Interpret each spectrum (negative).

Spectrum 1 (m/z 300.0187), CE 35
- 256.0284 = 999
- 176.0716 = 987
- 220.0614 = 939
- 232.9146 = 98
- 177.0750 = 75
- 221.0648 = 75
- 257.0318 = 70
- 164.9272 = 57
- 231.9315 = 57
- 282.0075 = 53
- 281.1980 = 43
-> Ion C11H10NO7S-, likely [M-H]- of C11H11NO7S; structure open. Class: Carboxylic acids and derivatives.
Possible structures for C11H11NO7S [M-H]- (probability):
- 2-[[(E)-3-(3-sulfooxyphenyl)prop-2-enoyl]amino]acetic acid, O=C(O)CNC(=O)C=Cc1cccc(OS(=O)(=O)O)c1 0.50
- other 0.50
Peak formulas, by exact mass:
- 176.0716 C10H10NO2-
- 220.0614 C11H10NO4-
- 256.0284 C10H10NO5S-
- 282.0075 C11H8NO6S-

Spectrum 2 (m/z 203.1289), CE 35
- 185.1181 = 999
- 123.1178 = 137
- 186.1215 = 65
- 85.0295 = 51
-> Composition C10H19O4-; not identified further.
Peak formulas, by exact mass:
- 85.0295 C4H5O2-
- 123.1178 C9H15-
- 185.1181 C10H17O3-

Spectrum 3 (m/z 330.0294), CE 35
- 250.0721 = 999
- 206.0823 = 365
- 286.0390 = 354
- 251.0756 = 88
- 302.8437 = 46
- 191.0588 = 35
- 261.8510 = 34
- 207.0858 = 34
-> Ion C12H12NO8S-, likely [M-H]- of C12H13NO8S; structure open. Class: Carboxylic acids and derivatives.
Peak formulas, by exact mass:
- 206.0823 C11H12NO3-
- 250.0721 C12H12NO5-
- 286.0390 C11H12NO6S-

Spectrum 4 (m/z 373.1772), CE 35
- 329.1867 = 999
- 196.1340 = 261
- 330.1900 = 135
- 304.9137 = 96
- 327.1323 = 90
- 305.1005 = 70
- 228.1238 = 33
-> Ion C20H25N2O5-, likely [M-H]- of C20H26N2O5; structure open.
Peak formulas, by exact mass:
- 196.1340 C11H18NO2-
- 329.1867 C19H25N2O3-

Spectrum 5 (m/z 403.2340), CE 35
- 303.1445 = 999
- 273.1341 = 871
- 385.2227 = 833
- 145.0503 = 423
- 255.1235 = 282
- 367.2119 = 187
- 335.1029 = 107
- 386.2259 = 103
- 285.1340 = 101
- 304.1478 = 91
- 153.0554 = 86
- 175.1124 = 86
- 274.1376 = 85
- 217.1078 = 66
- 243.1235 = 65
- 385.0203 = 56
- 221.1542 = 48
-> Ion C20H35O8-, likely [M-H]- of C20H36O8; structure open. Class: Fatty Acyls.
Peak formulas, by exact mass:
- 145.0503 C6H9O4-
- 153.0554 C8H9O3-
- 175.1124 C12H15O-
- 217.1078 C10H17O5-
- 221.1542 C14H21O2-
- 243.1235 C12H19O5-
- 255.1235 C13H19O5-
- 273.1341 C13H21O6-
- 285.1340 C14H21O6-
- 303.1445 C14H23O7-
- 367.2119 C20H31O6-
- 385.2227 C20H33O7-

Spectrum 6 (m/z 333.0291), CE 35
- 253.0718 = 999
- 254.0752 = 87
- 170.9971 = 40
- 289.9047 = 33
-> Ion C12H13O9S-, likely [M-H]- of C12H14O9S; structure open.
Possible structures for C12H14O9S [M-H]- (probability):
- O=C(C=Cc1ccc(O)c(O)c1)OCC(CO)OS(=O)(=O)O (in silico) 0.07
- O=C(C=Cc1ccc(O)c(O)c1)OCC(O)COS(=O)(=O)O (in silico) 0.05
- other 0.88
Peak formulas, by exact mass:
- 253.0718 C12H13O6-

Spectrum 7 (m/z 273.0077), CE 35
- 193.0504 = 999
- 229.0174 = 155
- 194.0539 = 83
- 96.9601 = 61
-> Ion C10H9O7S-, likely [M-H]- of C10H10O7S; structure open. Class: Cinnamic acids and derivatives.
Possible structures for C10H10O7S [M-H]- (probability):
- ferulic acid 4-sulfate, COc1cc(C=CC(=O)O)ccc1OS(=O)(=O)O 0.48
- Isoferulic acid 3-sulfate, COc1ccc(C=CC(=O)O)cc1OS(=O)(=O)O 0.09
- other 0.43
Peak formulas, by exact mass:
- 96.9601 HO4S-
- 193.0504 C10H9O4-
- 229.0174 C9H9O5S-

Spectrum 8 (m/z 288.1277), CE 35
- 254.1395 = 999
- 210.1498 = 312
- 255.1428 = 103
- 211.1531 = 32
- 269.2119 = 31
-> Ion C13H22NO4S-, likely [M-H]- of C13H23NO4S; structure open.
Possible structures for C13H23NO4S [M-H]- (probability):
- O=C(O)CCCCCCC=CCNC(CS)C(=O)O (in silico) 0.11
- other 0.89
Peak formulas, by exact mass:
- 210.1498 C12H20NO2-
- 254.1395 C13H20NO4-

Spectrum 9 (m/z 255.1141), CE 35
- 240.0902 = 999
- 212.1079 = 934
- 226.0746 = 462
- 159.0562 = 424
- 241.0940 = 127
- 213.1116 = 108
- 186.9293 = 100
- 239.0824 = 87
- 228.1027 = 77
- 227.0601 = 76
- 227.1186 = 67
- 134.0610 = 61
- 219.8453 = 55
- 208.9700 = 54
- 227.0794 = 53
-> Ion C15H15N2O2-, likely [M-H]- of C15H16N2O2; structure open.
Peak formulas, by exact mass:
- 134.0610 C8H8NO-
- 159.0562 C9H7N2O-
- 212.1079 C14H14NO-
- 226.0746 C13H10N2O2-•
- 227.1186 C14H15N2O-
- 228.1027 C14H14NO2-
- 239.0824 C14H11N2O2-
- 240.0902 C14H12N2O2-•

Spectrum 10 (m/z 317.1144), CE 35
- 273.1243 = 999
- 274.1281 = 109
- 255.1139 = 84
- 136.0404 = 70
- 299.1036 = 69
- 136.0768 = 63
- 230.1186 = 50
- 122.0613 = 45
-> Ion C16H17N2O5-, likely [M-H]- of C16H18N2O5; structure open.
Peak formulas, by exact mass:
- 122.0613 C7H8NO-
- 136.0404 C7H6NO2-
- 136.0768 C8H10NO-
- 230.1186 C14H16NO2-
- 255.1139 C15H15N2O2-
- 273.1243 C15H17N2O3-
- 299.1036 C16H15N2O4-

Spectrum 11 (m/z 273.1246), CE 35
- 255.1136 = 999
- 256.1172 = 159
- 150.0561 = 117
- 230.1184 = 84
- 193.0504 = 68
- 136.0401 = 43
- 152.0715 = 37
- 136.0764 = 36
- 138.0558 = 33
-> Ion C15H17N2O3-, likely [M-H]- of C15H18N2O3; structure open.
Peak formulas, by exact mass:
- 136.0401 C7H6NO2-
- 150.0561 C8H8NO2-
- 230.1184 C14H16NO2-
- 255.1136 C15H15N2O2-

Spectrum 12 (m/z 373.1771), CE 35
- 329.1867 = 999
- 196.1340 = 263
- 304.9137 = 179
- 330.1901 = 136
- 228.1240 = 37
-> Ion C20H25N2O5-, likely [M-H]- of C20H26N2O5; structure open.
Peak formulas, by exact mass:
- 196.1340 C11H18NO2-
- 329.1867 C19H25N2O3-

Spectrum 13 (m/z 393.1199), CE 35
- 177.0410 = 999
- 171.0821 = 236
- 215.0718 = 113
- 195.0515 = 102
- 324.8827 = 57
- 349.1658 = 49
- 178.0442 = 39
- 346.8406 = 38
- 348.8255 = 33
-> Ion C19H21O9-, likely [M-H]- of C19H22O9; structure open.
Peak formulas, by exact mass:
- 171.0821 C12H11O-
- 177.0410 C6H9O6-
- 195.0515 C6H11O7-
- 215.0718 C13H11O3-

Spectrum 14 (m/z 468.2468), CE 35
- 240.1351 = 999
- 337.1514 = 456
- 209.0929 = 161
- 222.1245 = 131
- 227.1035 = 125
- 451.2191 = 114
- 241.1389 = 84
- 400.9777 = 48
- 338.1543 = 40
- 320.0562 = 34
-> Ion C21H34N5O7-, likely [M-H]- of C21H35N5O7; structure open.
Peak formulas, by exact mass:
- 209.0929 C10H13N2O3-
- 222.1245 C11H16N3O2-
- 227.1035 C10H15N2O4-
- 240.1351 C11H18N3O3-
- 337.1514 C15H21N4O5-
- 451.2191 C21H31N4O7-

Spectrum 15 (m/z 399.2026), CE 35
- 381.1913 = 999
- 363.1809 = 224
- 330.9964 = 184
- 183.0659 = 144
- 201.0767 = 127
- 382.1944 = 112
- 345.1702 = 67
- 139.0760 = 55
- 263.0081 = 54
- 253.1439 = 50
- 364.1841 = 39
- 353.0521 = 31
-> Ion C20H31O8-, likely [M-H]- of C20H32O8; structure open.
Possible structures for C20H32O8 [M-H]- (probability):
- CCCCCC(O)C=CC1OOC(C=CC(O)CCCC(=O)O)C2CC1OO2 0.05
- CC1(O)CC23C(=O)C(O)C4(O)C(C(O)C(O)C4(C)C)C(C)(O)C2CCC1C3O 0.04
- Ryanodol, CC1CCC2(O)C3(C)CC4(O)OC2(C1O)C1(O)C3(O)C(O)C(O)(C(C)C)C41C 0.03
- Pieristoxin G, CC1(O)CC23C(O)C1CCC2(O)C(C)(O)C1C2OC2C(C)(C)C1(O)C(O)C3O 0.03
- other 0.85
Peak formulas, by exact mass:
- 139.0760 C8H11O2-
- 183.0659 C9H11O4-
- 201.0767 C9H13O5-
- 253.1439 C14H21O4-
- 345.1702 C20H25O5-
- 363.1809 C20H27O6-
- 381.1913 C20H29O7-

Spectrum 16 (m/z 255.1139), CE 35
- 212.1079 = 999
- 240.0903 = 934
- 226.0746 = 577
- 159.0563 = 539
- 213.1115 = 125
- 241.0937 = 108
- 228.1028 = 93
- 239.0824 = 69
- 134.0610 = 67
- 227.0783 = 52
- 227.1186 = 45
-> Ion C15H15N2O2-, likely [M-H]- of C15H16N2O2; structure open.
Peak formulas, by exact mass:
- 134.0610 C8H8NO-
- 159.0563 C9H7N2O-
- 212.1079 C14H14NO-
- 226.0746 C13H10N2O2-•
- 227.1186 C14H15N2O-
- 228.1028 C14H14NO2-
- 239.0824 C14H11N2O2-
- 240.0903 C14H12N2O2-•

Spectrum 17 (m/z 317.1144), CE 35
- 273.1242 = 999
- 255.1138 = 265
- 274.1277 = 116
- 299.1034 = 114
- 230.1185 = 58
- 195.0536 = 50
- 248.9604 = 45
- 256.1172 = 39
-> Ion C16H17N2O5-, likely [M-H]- of C16H18N2O5; structure open.
Peak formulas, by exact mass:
- 230.1185 C14H16NO2-
- 255.1138 C15H15N2O2-
- 273.1242 C15H17N2O3-
- 299.1034 C16H15N2O4-

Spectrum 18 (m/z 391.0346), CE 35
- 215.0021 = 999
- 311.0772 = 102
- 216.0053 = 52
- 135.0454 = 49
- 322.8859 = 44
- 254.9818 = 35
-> Ion C14H15O11S-, likely [M-H]- of C14H16O11S; structure open.
Peak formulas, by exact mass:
- 135.0454 C8H7O2-
- 215.0021 C8H7O5S-
- 311.0772 C14H15O8-

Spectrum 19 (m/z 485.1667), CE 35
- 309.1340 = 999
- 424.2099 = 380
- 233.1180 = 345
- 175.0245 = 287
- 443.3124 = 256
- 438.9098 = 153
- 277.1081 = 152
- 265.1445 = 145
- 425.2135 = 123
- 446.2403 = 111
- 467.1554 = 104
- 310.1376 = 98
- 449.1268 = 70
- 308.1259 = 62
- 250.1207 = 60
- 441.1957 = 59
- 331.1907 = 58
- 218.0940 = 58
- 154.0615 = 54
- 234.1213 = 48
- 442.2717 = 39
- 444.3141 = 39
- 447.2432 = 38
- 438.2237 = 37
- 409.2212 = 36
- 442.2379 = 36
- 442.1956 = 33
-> Ion C22H29O12-, likely [M-H]- of C22H30O12; structure open.
Peak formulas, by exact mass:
- 175.0245 C6H7O6-
- 233.1180 C14H17O3-
- 265.1445 C15H21O4-
- 277.1081 C15H17O5-
- 309.1340 C16H21O6-
- 467.1554 C22H27O11-

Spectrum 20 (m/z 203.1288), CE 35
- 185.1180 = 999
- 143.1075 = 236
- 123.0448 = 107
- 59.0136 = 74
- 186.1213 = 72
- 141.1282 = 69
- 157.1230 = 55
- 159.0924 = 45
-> Composition C10H19O4-; not identified further.
Peak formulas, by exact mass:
- 59.0136 C2H3O2-
- 123.0448 C7H7O2-
- 141.1282 C9H17O-
- 143.1075 C8H15O2-
- 157.1230 C9H17O2-
- 185.1180 C10H17O3-

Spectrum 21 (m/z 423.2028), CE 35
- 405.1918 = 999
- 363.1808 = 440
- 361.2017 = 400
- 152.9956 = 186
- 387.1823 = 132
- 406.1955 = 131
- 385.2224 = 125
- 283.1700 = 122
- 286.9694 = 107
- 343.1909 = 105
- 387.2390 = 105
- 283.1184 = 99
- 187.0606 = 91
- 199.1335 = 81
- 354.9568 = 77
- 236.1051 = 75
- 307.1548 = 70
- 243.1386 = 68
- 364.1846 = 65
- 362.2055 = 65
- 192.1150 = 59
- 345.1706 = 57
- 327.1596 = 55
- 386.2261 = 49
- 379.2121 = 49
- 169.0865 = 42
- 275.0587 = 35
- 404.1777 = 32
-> Composition C22H31O8-; not identified further.
Peak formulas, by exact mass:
- 169.0865 C9H13O3-
- 187.0606 C8H11O5-
- 199.1335 C11H19O3-
- 243.1386 C16H19O2-
- 283.1184 C14H19O6-
- 283.1700 C19H23O2-
- 307.1548 C17H23O5-
- 327.1596 C20H23O4-
- 343.1909 C21H27O4-
- 345.1706 C20H25O5-
- 361.2017 C21H29O5-
- 363.1808 C20H27O6-
- 379.2121 C21H31O6-
- 387.1823 C22H27O6-
- 405.1918 C22H29O7-

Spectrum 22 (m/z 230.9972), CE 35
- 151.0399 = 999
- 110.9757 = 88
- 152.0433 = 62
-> Ion C8H7O6S-, likely [M-H]- of C8H8O6S; structure open.
Peak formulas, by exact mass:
- 110.9757 CH3O4S-
- 151.0399 C8H7O3-
